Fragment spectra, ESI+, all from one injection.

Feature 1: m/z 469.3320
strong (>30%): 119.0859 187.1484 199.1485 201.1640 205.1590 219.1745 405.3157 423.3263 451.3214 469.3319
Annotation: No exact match. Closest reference: a known compound, C=C(C)C1CCC2(C(=O)O)CCC3(C)C(CCC4C5(C)CCC(=O)C(C)(C)C5C(O)CC43C)C12 ([M+H]+ 471.3469), shifted by -2.0157 (-H2). Ion C30H45O4+, neutral C30H44O4. Probably two fewer hydrogens (one more ring or double bond); the site is not known. The formula is firmer than the structure. tR 5.0 min.
Peak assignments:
469.3319 = precursor
451.3214 = C30H43O3+ (H2O lost)
405.3157 = C29H41O+ (CH2O2 + H2O lost)
219.1745 = C15H23O+
205.1590 = C14H21O+
201.1640 = C15H21+
199.1485 = C15H19+
187.1484 = C14H19+
119.0859 = C9H11+

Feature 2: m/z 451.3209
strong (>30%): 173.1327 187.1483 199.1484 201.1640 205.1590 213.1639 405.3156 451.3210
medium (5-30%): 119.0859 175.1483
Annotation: The ion is C30H43O3+. tR 5.0 min.
Peak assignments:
451.3210 = precursor
405.3156 = C29H41O+ (CH2O2 lost)
213.1639 = C16H21+
205.1590 = C14H21O+
201.1640 = C15H21+
199.1484 = C15H19+
187.1483 = C14H19+
175.1483 = C13H19+
173.1327 = C13H17+
119.0859 = C9H11+

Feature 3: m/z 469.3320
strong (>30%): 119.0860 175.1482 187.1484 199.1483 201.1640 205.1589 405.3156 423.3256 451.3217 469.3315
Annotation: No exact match. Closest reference: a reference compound, C=C(C)C1CCC2(C(=O)O)CCC3(C)C(CCC4C5(C)CCC(=O)C(C)(C)C5C(O)CC43C)C12 ([M+H]+ 471.3469), shifted by -2.0157 (-H2). Likely C30H44O4, observed as [M+H]+. Most simply two fewer hydrogens (one more ring or double bond), position undetermined. The formula is firmer than the structure. tR 5.2 min.
Peak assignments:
469.3315 = precursor
451.3217 = C30H43O3+ (H2O lost)
405.3156 = C29H41O+ (CH2O2 + H2O lost)
205.1589 = C14H21O+
201.1640 = C15H21+
199.1483 = C15H19+
187.1484 = C14H19+
175.1482 = C13H19+
119.0860 = C9H11+

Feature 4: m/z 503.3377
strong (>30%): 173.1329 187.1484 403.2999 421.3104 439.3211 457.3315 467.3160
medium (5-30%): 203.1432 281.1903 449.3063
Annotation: Likely formula C30H46O6 ([M+H]+, ion C30H47O6+). tR 5.4 min.
Peak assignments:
467.3160 = C30H43O4+ (2 H2O lost)
457.3315 = C29H45O4+ (CH2O2 lost)
449.3063 = C30H41O3+ (3 H2O lost)
439.3211 = C29H43O3+ (CH2O2 + H2O lost)
421.3104 = C29H41O2+ (CH6O4 lost)
403.2999 = C29H39O+
281.1903 = C20H25O+
203.1432 = C14H19O+
187.1484 = C14H19+
173.1329 = C13H17+

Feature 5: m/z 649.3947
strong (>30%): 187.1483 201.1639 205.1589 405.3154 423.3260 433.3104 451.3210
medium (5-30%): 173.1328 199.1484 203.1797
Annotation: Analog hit: 3-(Hexopyranosyloxy)-2,6,23-trihydroxyolean-12-en-28-oic acid | CC1(C)CCC2(C(=O)O)CCC3(C)C(=CCC4C5(C)CC(O)C(OC6OC(CO)C(O)C(O)C6O)C(C)(CO)C5C(O)CC43C)C2C1 | [M+H]+ | delta -18.0106 | -H2O. Ion formula C36H57O10+. The scaffold is a hypothesis. tR 5.2 min.
Peak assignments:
451.3210 = C30H43O3+
423.3260 = C29H43O2+
405.3154 = C29H41O+
203.1797 = C15H23+
201.1639 = C15H21+
199.1484 = C15H19+
187.1483 = C14H19+
173.1328 = C13H17+

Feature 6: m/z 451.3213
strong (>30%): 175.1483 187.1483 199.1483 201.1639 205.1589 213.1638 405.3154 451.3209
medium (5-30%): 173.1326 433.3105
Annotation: The ion is C30H43O3+. tR 5.2 min.
Peak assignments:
451.3209 = precursor
433.3105 = C30H41O2+ (H2O lost)
405.3154 = C29H41O+ (CH2O2 lost)
213.1638 = C16H21+
205.1589 = C14H21O+
201.1639 = C15H21+
199.1483 = C15H19+
187.1483 = C14H19+
175.1483 = C13H19+
173.1326 = C13H17+

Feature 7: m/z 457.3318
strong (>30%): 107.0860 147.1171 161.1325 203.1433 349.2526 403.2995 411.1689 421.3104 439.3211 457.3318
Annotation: The ion is C29H45O4+. tR 4.8 min.
Peak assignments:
457.3318 = precursor
439.3211 = C29H43O3+ (H2O lost)
421.3104 = C29H41O2+ (2 H2O lost)
203.1433 = C14H19O+
161.1325 = C12H17+
147.1171 = C11H15+
107.0860 = C8H11+

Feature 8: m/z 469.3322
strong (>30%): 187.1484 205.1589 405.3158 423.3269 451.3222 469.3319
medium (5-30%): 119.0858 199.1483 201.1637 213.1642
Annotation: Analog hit: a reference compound | C=C(C)C1CCC2(C(=O)O)CCC3(C)C(CCC4C5(C)CCC(=O)C(C)(C)C5C(O)CC43C)C12 | [M+H]+ | delta -2.0157 | -H2. Formula C30H44O4, [M+H]+. The formula is firmer than the structure. tR 5.3 min.
Peak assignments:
469.3319 = precursor
451.3222 = C30H43O3+ (H2O lost)
405.3158 = C29H41O+ (CH2O2 + H2O lost)
213.1642 = C16H21+
205.1589 = C14H21O+
201.1637 = C15H21+
199.1483 = C15H19+
187.1484 = C14H19+
119.0858 = C9H11+

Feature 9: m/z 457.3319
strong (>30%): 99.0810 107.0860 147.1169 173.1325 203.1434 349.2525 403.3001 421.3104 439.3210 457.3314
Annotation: The ion is C29H45O4+. tR 4.9 min.
Peak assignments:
457.3314 = precursor
439.3210 = C29H43O3+ (H2O lost)
421.3104 = C29H41O2+ (2 H2O lost)
403.3001 = C29H39O+ (3 H2O lost)
203.1434 = C14H19O+
173.1325 = C13H17+
147.1169 = C11H15+
107.0860 = C8H11+
99.0810 = C6H11O+

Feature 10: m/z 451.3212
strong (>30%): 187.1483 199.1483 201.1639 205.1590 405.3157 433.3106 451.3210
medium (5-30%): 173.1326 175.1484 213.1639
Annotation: The ion is C30H43O3+. tR 5.3 min.
Peak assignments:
451.3210 = precursor
433.3106 = C30H41O2+ (H2O lost)
405.3157 = C29H41O+ (CH2O2 lost)
213.1639 = C16H21+
205.1590 = C14H21O+
201.1639 = C15H21+
199.1483 = C15H19+
187.1483 = C14H19+
175.1484 = C13H19+
173.1326 = C13H17+

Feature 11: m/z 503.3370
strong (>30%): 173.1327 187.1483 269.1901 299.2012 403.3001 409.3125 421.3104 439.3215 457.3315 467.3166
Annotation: The ion is C30H47O6+. tR 4.8 min.
Peak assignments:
467.3166 = C30H43O4+ (2 H2O lost)
457.3315 = C29H45O4+ (CH2O2 lost)
439.3215 = C29H43O3+ (CH2O2 + H2O lost)
421.3104 = C29H41O2+ (CH6O4 lost)
409.3125 = C28H41O2+ (C2H6O4 lost)
403.3001 = C29H39O+
299.2012 = C20H27O2+
269.1901 = C19H25O+
187.1483 = C14H19+
173.1327 = C13H17+

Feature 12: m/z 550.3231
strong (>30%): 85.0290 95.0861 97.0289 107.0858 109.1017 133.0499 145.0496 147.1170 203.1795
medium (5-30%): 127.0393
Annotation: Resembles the [M+NH4]+ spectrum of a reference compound (CC(O)C=CC1C(C)CC(OC2OC(COC3OCC(O)(CO)C3O)C(O)C(O)C2O)CC1(C)C, m/z 524.3065); the precursor differs by +C2H2. Ion C26H48NO11+, neutral C26H44O11. Treat the relationship as a lead only. tR 5.4 min.
Peak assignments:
203.1795 = C15H23+
147.1170 = C11H15+
145.0496 = C6H9O4+
133.0499 = C5H9O4+
127.0393 = C6H7O3+
109.1017 = C8H13+
107.0858 = C8H11+
97.0289 = C5H5O2+
95.0861 = C7H11+
85.0290 = C4H5O2+

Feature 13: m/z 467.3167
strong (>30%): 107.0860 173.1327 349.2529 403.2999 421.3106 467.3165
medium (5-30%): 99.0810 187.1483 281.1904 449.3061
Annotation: The ion is C30H43O4+. tR 5.4 min.
Peak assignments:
467.3165 = precursor
449.3061 = C30H41O3+ (H2O lost)
421.3106 = C29H41O2+ (CH2O2 lost)
403.2999 = C29H39O+ (CH2O2 + H2O lost)
349.2529 = C25H33O+
281.1904 = C20H25O+
187.1483 = C14H19+
173.1327 = C13H17+
107.0860 = C8H11+
99.0810 = C6H11O+

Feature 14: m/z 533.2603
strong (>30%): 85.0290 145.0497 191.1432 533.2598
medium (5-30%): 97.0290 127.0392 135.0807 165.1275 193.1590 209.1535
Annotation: The ion is C25H41O12+. tR 5.3 min.
Peak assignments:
533.2598 = precursor
209.1535 = C13H21O2+
193.1590 = C13H21O+
191.1432 = C13H19O+
165.1275 = C11H17O+
145.0497 = C6H9O4+
135.0807 = C9H11O+
127.0392 = C6H7O3+
97.0290 = C5H5O2+
85.0290 = C4H5O2+

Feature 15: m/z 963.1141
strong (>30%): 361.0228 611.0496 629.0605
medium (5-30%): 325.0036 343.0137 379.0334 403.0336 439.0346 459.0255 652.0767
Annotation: Not annotated. tR 4.8 min.

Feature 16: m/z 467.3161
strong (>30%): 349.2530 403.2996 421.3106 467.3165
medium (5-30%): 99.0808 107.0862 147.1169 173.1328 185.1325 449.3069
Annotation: The ion is C30H43O4+. tR 4.9 min.
Peak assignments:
467.3165 = precursor
449.3069 = C30H41O3+ (H2O lost)
421.3106 = C29H41O2+ (CH2O2 lost)
349.2530 = C25H33O+
185.1325 = C14H17+
173.1328 = C13H17+
147.1169 = C11H15+
107.0862 = C8H11+
99.0808 = C6H11O+

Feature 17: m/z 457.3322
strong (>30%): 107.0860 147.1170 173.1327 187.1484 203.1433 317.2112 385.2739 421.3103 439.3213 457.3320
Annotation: The ion is C29H45O4+. tR 5.4 min.
Peak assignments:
457.3320 = precursor
439.3213 = C29H43O3+ (H2O lost)
421.3103 = C29H41O2+ (2 H2O lost)
203.1433 = C14H19O+
187.1484 = C14H19+
173.1327 = C13H17+
147.1170 = C11H15+
107.0860 = C8H11+

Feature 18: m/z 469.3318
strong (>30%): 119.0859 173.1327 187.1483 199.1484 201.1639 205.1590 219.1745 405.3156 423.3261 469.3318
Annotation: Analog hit: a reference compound | C=C(C)C1CCC2(C(=O)O)CCC3(C)C(CCC4C5(C)CCC(=O)C(C)(C)C5C(O)CC43C)C12 | [M+H]+ | delta -2.0157 | -H2. Likely C30H44O4, observed as [M+H]+. Likely change: two fewer hydrogens (one more ring or double bond). The formula is firmer than the structure. tR 5.0 min.
Peak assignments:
469.3318 = precursor
405.3156 = C29H41O+ (CH2O2 + H2O lost)
219.1745 = C15H23O+
205.1590 = C14H21O+
201.1639 = C15H21+
199.1484 = C15H19+
187.1483 = C14H19+
173.1327 = C13H17+
119.0859 = C9H11+

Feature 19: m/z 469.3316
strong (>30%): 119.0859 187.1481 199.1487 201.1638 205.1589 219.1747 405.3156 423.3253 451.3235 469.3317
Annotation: The ion is C30H45O4+. tR 5.1 min.
Peak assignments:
469.3317 = precursor
451.3235 = C30H43O3+ (H2O lost)
405.3156 = C29H41O+ (CH2O2 + H2O lost)
219.1747 = C15H23O+
205.1589 = C14H21O+
201.1638 = C15H21+
199.1487 = C15H19+
187.1481 = C14H19+
119.0859 = C9H11+

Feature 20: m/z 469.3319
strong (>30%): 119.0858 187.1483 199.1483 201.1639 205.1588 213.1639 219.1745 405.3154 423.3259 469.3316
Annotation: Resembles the [M+H]+ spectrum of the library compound (C=C(C)C1CCC2(C(=O)O)CCC3(C)C(CCC4C5(C)CCC(=O)C(C)(C)C5C(O)CC43C)C12, m/z 471.3469); the precursor differs by -H2. So [M+H]+ of C30H44O4. Most simply two fewer hydrogens (one more ring or double bond), position undetermined. The scaffold is a hypothesis. tR 5.2 min.
Peak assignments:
469.3316 = precursor
405.3154 = C29H41O+ (CH2O2 + H2O lost)
219.1745 = C15H23O+
213.1639 = C16H21+
205.1588 = C14H21O+
201.1639 = C15H21+
199.1483 = C15H19+
187.1483 = C14H19+
119.0858 = C9H11+

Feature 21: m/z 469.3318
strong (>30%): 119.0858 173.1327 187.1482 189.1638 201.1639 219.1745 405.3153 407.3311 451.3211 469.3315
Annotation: The ion is C30H45O4+. tR 4.7 min.
Peak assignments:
469.3315 = precursor
451.3211 = C30H43O3+ (H2O lost)
407.3311 = C29H43O+ (CH2O3 lost)
219.1745 = C15H23O+
201.1639 = C15H21+
189.1638 = C14H21+
187.1482 = C14H19+
173.1327 = C13H17+
119.0858 = C9H11+

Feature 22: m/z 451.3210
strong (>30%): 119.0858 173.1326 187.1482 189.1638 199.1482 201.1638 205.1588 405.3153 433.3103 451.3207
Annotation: The ion is C30H43O3+. Likely class: Prenol lipids. tR 4.7 min.
Peak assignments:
451.3207 = precursor
433.3103 = C30H41O2+ (H2O lost)
205.1588 = C14H21O+
201.1638 = C15H21+
199.1482 = C15H19+
189.1638 = C14H21+
187.1482 = C14H19+
173.1326 = C13H17+
119.0858 = C9H11+

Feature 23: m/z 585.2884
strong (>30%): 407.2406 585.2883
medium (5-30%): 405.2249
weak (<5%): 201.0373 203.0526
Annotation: Likely formula C27H46O12 ([M+Na]+, ion C27H46NaO12+). tR 5.1 min.
Peak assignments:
585.2883 = precursor
407.2406 = C21H36NaO6+
203.0526 = C6H12NaO6+
201.0373 = C6H10NaO6+

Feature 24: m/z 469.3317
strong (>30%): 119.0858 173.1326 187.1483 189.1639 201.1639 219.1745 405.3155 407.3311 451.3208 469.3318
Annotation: Level 3: related to the [M+H]+ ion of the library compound, C=C(C)C1CCC2(C(=O)O)CCC3(C)C(CCC4C5(C)CCC(=O)C(C)(C)C5C(O)CC43C)C12, with -H2 (-2.0157 Da). Formula C30H44O4, [M+H]+. The formula is firmer than the structure. tR 4.7 min.
Peak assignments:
469.3318 = precursor
407.3311 = C29H43O+ (CH2O3 lost)
405.3155 = C29H41O+ (CH2O2 + H2O lost)
219.1745 = C15H23O+
201.1639 = C15H21+
189.1639 = C14H21+
187.1483 = C14H19+
173.1326 = C13H17+
119.0858 = C9H11+

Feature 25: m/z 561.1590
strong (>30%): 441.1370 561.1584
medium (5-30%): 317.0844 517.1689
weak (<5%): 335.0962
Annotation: Likely formula C25H30O13 ([M+Na]+, ion C25H30NaO13+). tR 5.4 min.
Peak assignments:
561.1584 = precursor
517.1689 = C24H30NaO11+ (CO2 lost)
441.1370 = C18H26NaO11+
335.0962 = C11H20NaO10+
317.0844 = C11H18NaO9+

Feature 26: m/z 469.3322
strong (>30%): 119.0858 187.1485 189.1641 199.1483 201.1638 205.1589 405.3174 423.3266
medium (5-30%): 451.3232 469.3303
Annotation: Level 3: related to the [M+H]+ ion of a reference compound, C=C(C)C1CCC2(C(=O)O)CCC3(C)C(CCC4C5(C)CCC(=O)C(C)(C)C5C(O)CC43C)C12, with -H2 (-2.0157 Da). That gives C30H44O4 ([M+H]+). The scaffold is a hypothesis. tR 5.2 min.
Peak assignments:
469.3303 = precursor
451.3232 = C30H43O3+ (H2O lost)
405.3174 = C29H41O+ (CH2O2 + H2O lost)
205.1589 = C14H21O+
201.1638 = C15H21+
199.1483 = C15H19+
189.1641 = C14H21+
187.1485 = C14H19+
119.0858 = C9H11+

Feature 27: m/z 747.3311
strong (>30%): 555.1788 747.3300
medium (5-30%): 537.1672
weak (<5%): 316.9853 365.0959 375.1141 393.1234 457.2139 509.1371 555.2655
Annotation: No annotation. tR 5.3 min.

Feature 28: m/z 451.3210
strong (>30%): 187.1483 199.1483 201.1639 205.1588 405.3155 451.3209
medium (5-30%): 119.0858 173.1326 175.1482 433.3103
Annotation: The ion is C30H43O3+. tR 5.0 min.
Peak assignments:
451.3209 = precursor
433.3103 = C30H41O2+ (H2O lost)
405.3155 = C29H41O+ (CH2O2 lost)
205.1588 = C14H21O+
201.1639 = C15H21+
199.1483 = C15H19+
187.1483 = C14H19+
175.1482 = C13H19+
173.1326 = C13H17+
119.0858 = C9H11+

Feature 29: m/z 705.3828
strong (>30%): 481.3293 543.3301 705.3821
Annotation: The ion is C36H58NaO12+. tR 4.9 min.
Peak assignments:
705.3821 = precursor
543.3301 = C30H48NaO7+
481.3293 = C29H46NaO4+

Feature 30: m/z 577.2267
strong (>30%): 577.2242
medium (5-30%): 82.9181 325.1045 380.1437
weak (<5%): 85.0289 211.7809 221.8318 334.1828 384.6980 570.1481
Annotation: Unassigned. tR 4.9 min.

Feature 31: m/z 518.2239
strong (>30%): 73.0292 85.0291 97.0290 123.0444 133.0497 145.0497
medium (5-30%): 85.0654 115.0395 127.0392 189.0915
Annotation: Likely formula C23H32O12 ([M+NH4]+, ion C23H36NO12+). tR 5.0 min.
Peak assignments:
189.0915 = C12H13O2+
145.0497 = C6H9O4+
133.0497 = C5H9O4+
127.0392 = C6H7O3+
123.0444 = C7H7O2+
115.0395 = C5H7O3+
97.0290 = C5H5O2+
85.0654 = C5H9O+
85.0291 = C4H5O2+
73.0292 = C3H5O2+

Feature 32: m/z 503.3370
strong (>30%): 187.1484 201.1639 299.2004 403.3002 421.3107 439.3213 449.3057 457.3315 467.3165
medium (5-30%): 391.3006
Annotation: The ion is C30H47O6+. tR 4.8 min.
Peak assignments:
467.3165 = C30H43O4+ (2 H2O lost)
457.3315 = C29H45O4+ (CH2O2 lost)
449.3057 = C30H41O3+ (3 H2O lost)
439.3213 = C29H43O3+ (CH2O2 + H2O lost)
421.3107 = C29H41O2+ (CH6O4 lost)
403.3002 = C29H39O+
391.3006 = C28H39O+
201.1639 = C15H21+
187.1484 = C14H19+

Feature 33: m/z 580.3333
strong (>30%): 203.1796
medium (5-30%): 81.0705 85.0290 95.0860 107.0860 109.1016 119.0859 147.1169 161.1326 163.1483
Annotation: Likely formula C27H46O12 ([M+NH4]+, ion C27H50NO12+). tR 5.1 min.
Peak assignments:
203.1796 = C15H23+
163.1483 = C12H19+
161.1326 = C12H17+
147.1169 = C11H15+
119.0859 = C9H11+
109.1016 = C8H13+
107.0860 = C8H11+
95.0860 = C7H11+
85.0290 = C4H5O2+
81.0705 = C6H9+

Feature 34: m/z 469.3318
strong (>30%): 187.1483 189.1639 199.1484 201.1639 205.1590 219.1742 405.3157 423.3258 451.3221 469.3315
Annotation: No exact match. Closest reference: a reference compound, C=C(C)C1CCC2(C(=O)O)CCC3(C)C(CCC4C5(C)CCC(=O)C(C)(C)C5C(O)CC43C)C12 ([M+H]+ 471.3469), shifted by -2.0157 (-H2). Ion C30H45O4+, neutral C30H44O4. The scaffold is a hypothesis. tR 5.1 min.
Peak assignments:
469.3315 = precursor
451.3221 = C30H43O3+ (H2O lost)
405.3157 = C29H41O+ (CH2O2 + H2O lost)
219.1742 = C15H23O+
205.1590 = C14H21O+
201.1639 = C15H21+
199.1484 = C15H19+
189.1639 = C14H21+
187.1483 = C14H19+

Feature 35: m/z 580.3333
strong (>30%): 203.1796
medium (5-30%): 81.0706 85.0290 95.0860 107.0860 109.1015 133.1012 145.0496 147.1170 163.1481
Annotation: Likely formula C27H46O12 ([M+NH4]+, ion C27H50NO12+). Likely class: Prenol lipids. tR 5.1 min.
Peak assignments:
203.1796 = C15H23+
163.1481 = C12H19+
147.1170 = C11H15+
145.0496 = C6H9O4+
133.1012 = C10H13+
109.1015 = C8H13+
107.0860 = C8H11+
95.0860 = C7H11+
85.0290 = C4H5O2+
81.0706 = C6H9+

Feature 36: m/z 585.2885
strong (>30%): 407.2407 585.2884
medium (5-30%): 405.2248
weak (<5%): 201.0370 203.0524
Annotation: Likely formula C27H46O12 ([M+Na]+, ion C27H46NaO12+). Likely class: Prenol lipids. tR 5.0 min.
Peak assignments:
585.2884 = precursor
407.2407 = C21H36NaO6+
203.0524 = C6H12NaO6+
201.0370 = C6H10NaO6+

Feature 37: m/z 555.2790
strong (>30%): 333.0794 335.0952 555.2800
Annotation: Likely formula C26H44O11 ([M+Na]+, ion C26H44NaO11+). tR 5.4 min.
Peak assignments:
555.2800 = precursor
335.0952 = C11H20NaO10+
333.0794 = C11H18NaO10+

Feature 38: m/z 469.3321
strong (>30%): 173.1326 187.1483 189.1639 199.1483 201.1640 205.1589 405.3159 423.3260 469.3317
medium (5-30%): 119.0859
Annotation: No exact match. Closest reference: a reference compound, C=C(C)C1CCC2(C(=O)O)CCC3(C)C(CCC4C5(C)CCC(=O)C(C)(C)C5C(O)CC43C)C12 ([M+H]+ 471.3469), shifted by -2.0157 (-H2). Ion C30H45O4+, neutral C30H44O4. The link is tentative. tR 5.2 min.
Peak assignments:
469.3317 = precursor
405.3159 = C29H41O+ (CH2O2 + H2O lost)
205.1589 = C14H21O+
201.1640 = C15H21+
199.1483 = C15H19+
189.1639 = C14H21+
187.1483 = C14H19+
173.1326 = C13H17+
119.0859 = C9H11+

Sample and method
Organism: Oenothera biennis
Instrument: Orbitrap Fusion
Setting: botanical garden, adult live plants
Material: leaf
Title: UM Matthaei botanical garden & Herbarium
Tags: Plant peptides
